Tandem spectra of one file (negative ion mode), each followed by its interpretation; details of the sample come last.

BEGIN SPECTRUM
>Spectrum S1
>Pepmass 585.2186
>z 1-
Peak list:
mz[223.061] = 100 (C11H11O5-) / mz[164.048] = 49 (C9H8O3-•) / mz[149.024] = 48 (C8H5O3-) / mz[190.027] = 12 (C10H6O4-•) / mz[205.050] = 11 (C11H9O4-) / mz[121.029] = 9 (C7H5O2-) / mz[137.024] = 8 (C7H5O3-) / mz[163.040] = 8 (C9H7O3-) / mz[179.071] = 7 (C10H11O3-) / mz[175.003] = 6
END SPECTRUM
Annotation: Ion C27H37O14-, likely [M-H]- of C27H38O14; structure open. Collision energy 27.5.

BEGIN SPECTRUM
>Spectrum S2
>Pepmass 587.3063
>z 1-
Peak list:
mz[587.306] = 100 (C29H47O12- precursor) / mz[59.014] = 28 (C2H3O2-) / mz[71.014] = 26 (C3H3O2-) / mz[89.024] = 13 (C3H5O3-) / mz[101.024] = 10 (C4H5O3-) / mz[131.035] = 8 (C5H7O4-) / mz[85.029] = 8 (C4H5O2-) / mz[73.029] = 6 (C3H5O2-) / mz[455.265] = 5 (C24H39O8-) / mz[113.024] = 4 (C5H5O3-)
END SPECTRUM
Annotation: The ion is C29H47O12-. Collision energy 27.5.

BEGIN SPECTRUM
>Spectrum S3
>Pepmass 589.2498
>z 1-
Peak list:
mz[89.024] = 100 (C3H5O3-) / mz[59.014] = 80 (C2H3O2-) / mz[71.014] = 69 (C3H3O2-) / mz[293.088] = 68 (C11H17O9-) / mz[149.045] = 49 (C5H9O5-) / mz[61.988] = 44 / mz[75.009] = 39 (C2H3O3-) / mz[125.024] = 39 (C6H5O3-) / mz[235.133] = 36 / mz[101.024] = 29 (C4H5O3-)
END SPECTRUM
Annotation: The ion is C27H41O14-. Collision energy 27.5.

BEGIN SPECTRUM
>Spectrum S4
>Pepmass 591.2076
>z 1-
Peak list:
mz[193.050] = 100 (C10H9O4-) / mz[134.037] = 73 (C8H6O2-•) / mz[160.016] = 11 / mz[175.040] = 9 (C10H7O3-) / mz[591.206] = 8 (C29H35O13- precursor) / mz[149.061] = 7 (C9H9O2-) / mz[117.035] = 5 (C8H5O-) / mz[61.988] = 4 / mz[531.281] = 4 / mz[59.014] = 4
END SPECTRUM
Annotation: Ion C29H35O13-, likely [M-H]- of C29H36O13; structure open. Class: Cinnamic acids and derivatives. Collision energy 27.5.

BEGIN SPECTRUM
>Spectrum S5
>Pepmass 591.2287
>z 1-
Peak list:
mz[59.014] = 100 (C2H3O2-) / mz[71.014] = 50 (C3H3O2-) / mz[187.113] = 46 (C13H15O-) / mz[249.113] = 45 / mz[205.123] = 44 (C13H17O2-) / mz[89.024] = 42 (C3H5O3-) / mz[429.176] = 39 / mz[161.133] = 25 (C12H17-) / mz[113.024] = 25 (C5H5O3-) / mz[101.024] = 23 (C4H5O3-)
END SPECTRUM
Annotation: Ion C26H39O15-, likely [M-H]- of C26H40O15; structure open. Collision energy 27.5.

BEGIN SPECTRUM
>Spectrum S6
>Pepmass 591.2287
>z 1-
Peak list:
mz[249.113] = 100 (C14H17O4-) / mz[411.165] = 41 / mz[429.176] = 38 / mz[88.988] = 36 (C2HO4-) / mz[205.123] = 32 (C13H17O2-) / mz[59.014] = 31 (C2H3O2-) / mz[89.024] = 19 (C3H5O3-) / mz[71.014] = 19 (C3H3O2-) / mz[187.112] = 13 (C13H15O-) / mz[113.024] = 12 (C5H5O3-)
END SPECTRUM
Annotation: Ion C26H39O15-, likely [M-H]- of C26H40O15; structure open. Collision energy 27.5.

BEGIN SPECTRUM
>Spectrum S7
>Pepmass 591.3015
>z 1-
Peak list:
mz[89.024] = 100 (C3H5O3-) / mz[149.045] = 87 (C5H9O5-) / mz[59.014] = 83 (C2H3O2-) / mz[71.014] = 64 (C3H3O2-) / mz[101.024] = 44 (C4H5O3-) / mz[531.280] = 36 / mz[99.009] = 36 (C4H3O3-) / mz[61.988] = 30 / mz[173.045] = 30 (C7H9O5-) / mz[73.029] = 18 (C3H5O2-)
END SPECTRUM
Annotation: The ion is C28H47O13-. Collision energy 27.5.

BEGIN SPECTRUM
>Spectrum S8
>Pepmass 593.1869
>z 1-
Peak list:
mz[193.050] = 100 (C10H9O4-) / mz[134.037] = 79 (C8H6O2-•) / mz[325.092] = 36 / mz[265.071] = 35 / mz[367.103] = 28 (C17H19O9-) / mz[175.040] = 25 (C10H7O3-) / mz[397.114] = 23 / mz[61.988] = 21 / mz[427.124] = 21 / mz[235.061] = 19
END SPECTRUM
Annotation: The ion is C28H33O14-. Collision energy 27.5.

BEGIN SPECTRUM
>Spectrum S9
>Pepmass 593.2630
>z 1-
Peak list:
mz[593.263] = 100 (C27H45O12S- precursor) / mz[80.965] = 43 (HO3S-) / mz[79.957] = 26 / mz[225.007] = 15 (C6H9O7S-) / mz[94.981] = 10 (CH3O3S-) / mz[164.986] = 7 (C4H5O5S-) / mz[71.014] = 5 (C3H3O2-) / mz[152.986] = 5 (C3H5O5S-) / mz[61.988] = 5 / mz[148.991] = 5 (C4H5O4S-)
END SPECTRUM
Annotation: The ion is C27H45O12S-. Collision energy 27.5.

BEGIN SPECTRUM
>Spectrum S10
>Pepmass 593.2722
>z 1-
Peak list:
mz[593.272] = 100 (C27H46O12P- precursor) / mz[152.996] = 86 (C3H6O5P-) / mz[78.959] = 63 (O3P-) / mz[277.217] = 48 / mz[241.011] = 24 / mz[315.048] = 15 / mz[96.970] = 13 (H2O4P-) / mz[223.001] = 8 / mz[171.006] = 3 / mz[278.219] = 3
END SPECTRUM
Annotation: LPI 18:3, C27H47O12P, [M-H]-; lysophosphatidylinositol by its class-specific fragments. Collision energy 27.5.

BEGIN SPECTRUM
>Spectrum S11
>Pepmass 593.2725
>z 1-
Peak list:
mz[593.272] = 100 (C27H46O12P- precursor) / mz[78.959] = 60 (O3P-) / mz[152.996] = 58 (C3H6O5P-) / mz[277.217] = 48 / mz[241.012] = 28 (C6H10O8P-) / mz[96.969] = 14 (H2O4P-) / mz[315.049] = 9 (C9H16O10P-) / mz[413.210] = 6 (C21H34O6P-) / mz[278.221] = 4 / mz[223.001] = 2
END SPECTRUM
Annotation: lysophosphatidylinositol; LPI 18:3; C27H47O12P; [M-H]-. Collision energy 27.5.

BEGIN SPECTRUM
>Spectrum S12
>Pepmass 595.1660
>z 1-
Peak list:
mz[135.045] = 100 (C8H7O2-) / mz[595.166] = 61 (C27H31O15- precursor) / mz[179.035] = 60 (C9H7O4-) / mz[161.024] = 53 (C9H5O3-) / mz[373.128] = 23 / mz[133.029] = 18 (C8H5O2-) / mz[343.118] = 11 / mz[163.040] = 10 (C9H7O3-) / mz[455.119] = 9 (C20H23O12-) / mz[134.037] = 8
END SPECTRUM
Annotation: Ion C27H31O15-, likely [M-H]- of C27H32O15; structure open. Collision energy 27.5.

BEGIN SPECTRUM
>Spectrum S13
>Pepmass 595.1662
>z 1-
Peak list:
mz[135.045] = 100 (C8H7O2-) / mz[595.165] = 66 (C27H31O15- precursor) / mz[179.035] = 59 (C9H7O4-) / mz[161.024] = 47 (C9H5O3-) / mz[373.129] = 37 / mz[133.030] = 16 (C8H5O2-) / mz[163.040] = 16 (C9H7O3-) / mz[343.118] = 13 / mz[134.037] = 10 / mz[59.014] = 9 (C2H3O2-)
END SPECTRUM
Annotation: Ion C27H31O15-, likely [M-H]- of C27H32O15; structure open. Collision energy 27.5.

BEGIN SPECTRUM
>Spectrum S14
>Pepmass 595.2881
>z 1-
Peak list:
mz[595.288] = 100 (C27H48O12P- precursor) / mz[152.996] = 80 (C3H6O5P-) / mz[279.232] = 58 / mz[78.959] = 55 (O3P-) / mz[241.012] = 22 (C6H10O8P-) / mz[315.049] = 13 (C9H16O10P-) / mz[96.969] = 9 (H2O4P-) / mz[223.001] = 8 / mz[280.236] = 4 / mz[171.006] = 3
END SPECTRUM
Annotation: Level 3: LPI 18:2 | C27H49O12P | [M-H]-. Collision energy 27.5.

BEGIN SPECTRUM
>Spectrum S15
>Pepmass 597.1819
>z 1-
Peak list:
mz[597.182] = 100 (C27H33O15- precursor) / mz[165.056] = 91 (C9H9O3-) / mz[150.032] = 81 (C8H6O3-•) / mz[195.066] = 39 (C10H11O4-) / mz[461.145] = 32 (C23H25O10-) / mz[179.071] = 19 (C10H11O3-) / mz[111.009] = 19 (C5H3O3-) / mz[149.024] = 16 (C8H5O3-) / mz[164.048] = 14 (C9H8O3-•) / mz[87.009] = 14 (C3H3O3-)
END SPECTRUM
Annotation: The ion is C27H33O15-. Collision energy 27.5.

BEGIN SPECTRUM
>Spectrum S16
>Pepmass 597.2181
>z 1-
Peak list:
mz[59.014] = 100 (C2H3O2-) / mz[89.024] = 83 (C3H5O3-) / mz[71.014] = 56 (C3H3O2-) / mz[179.056] = 39 (C6H11O6-) / mz[101.024] = 32 (C4H5O3-) / mz[119.035] = 30 (C4H7O4-) / mz[113.024] = 26 (C5H5O3-) / mz[191.072] = 12 (C11H11O3-) / mz[161.045] = 11 (C6H9O5-) / mz[85.030] = 11 (C4H5O2-)
END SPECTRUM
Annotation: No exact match. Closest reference: a known compound, COc1ccc(C(OC2OC(CO)C(O)C(O)C2O)C(CO)Oc2ccc(C=CCO)cc2OC)cc1O ([M+HCOO]- 583.2032), shifted by +14.0157 (+CH2). Ion C28H37O14-, neutral C27H36O12. Reads as one more CH2 (methylated form or homolog). Treat the relationship as a lead only. Collision energy 27.5.

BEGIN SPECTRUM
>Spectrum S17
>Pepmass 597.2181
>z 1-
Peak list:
mz[59.014] = 100 (C2H3O2-) / mz[89.024] = 92 (C3H5O3-) / mz[71.014] = 69 (C3H3O2-) / mz[209.082] = 64 (C11H13O4-) / mz[179.035] = 54 (C9H7O4-) / mz[177.019] = 47 (C9H5O4-) / mz[194.058] = 46 (C10H10O4-•) / mz[207.066] = 39 (C11H11O4-) / mz[119.035] = 39 (C4H7O4-) / mz[192.043] = 38 (C10H8O4-•)
END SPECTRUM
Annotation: The ion is C28H37O14-. Collision energy 27.5.

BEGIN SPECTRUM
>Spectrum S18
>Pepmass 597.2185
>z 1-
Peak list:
mz[59.014] = 100 (C2H3O2-) / mz[89.024] = 81 (C3H5O3-) / mz[71.014] = 60 (C3H3O2-) / mz[179.056] = 40 (C6H11O6-) / mz[119.035] = 34 (C4H7O4-) / mz[101.024] = 33 (C4H5O3-) / mz[61.988] = 29 / mz[113.024] = 28 (C5H5O3-) / mz[135.045] = 25 (C8H7O2-) / mz[327.124] = 20 (C19H19O5-)
END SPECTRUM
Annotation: The ion is C28H37O14-. Collision energy 27.5.

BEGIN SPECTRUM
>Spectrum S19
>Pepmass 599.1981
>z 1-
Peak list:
mz[599.198] = 100 (C27H35O15- precursor) / mz[151.076] = 69 (C9H11O2-) / mz[205.050] = 53 (C11H9O4-) / mz[223.061] = 43 (C11H11O5-) / mz[190.027] = 42 (C10H6O4-•) / mz[149.024] = 38 (C8H5O3-) / mz[393.140] = 37 (C16H25O11-) / mz[164.048] = 37 (C9H8O3-•) / mz[213.077] = 29 (C10H13O5-) / mz[59.014] = 28 (C2H3O2-)
END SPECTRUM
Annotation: Ion C27H35O15-, likely [M-H]- of C27H36O15; structure open. Collision energy 27.5.

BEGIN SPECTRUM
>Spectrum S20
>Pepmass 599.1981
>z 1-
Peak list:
mz[599.198] = 100 (C27H35O15- precursor) / mz[151.076] = 69 (C9H11O2-) / mz[205.050] = 53 (C11H9O4-) / mz[223.061] = 43 (C11H11O5-) / mz[190.027] = 42 (C10H6O4-•) / mz[149.024] = 38 (C8H5O3-) / mz[393.140] = 37 (C16H25O11-) / mz[164.048] = 37 (C9H8O3-•) / mz[213.077] = 29 (C10H13O5-) / mz[59.014] = 28 (C2H3O2-)
END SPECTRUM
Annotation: Ion C27H35O15-, likely [M-H]- of C27H36O15; structure open. Collision energy 27.5.

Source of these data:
Study organism: Osmanthus fragrans
MS platform: Q Exactive
Study: Reference metabolome of Osmanthus fragrans, several tissues, redundant spectra removed
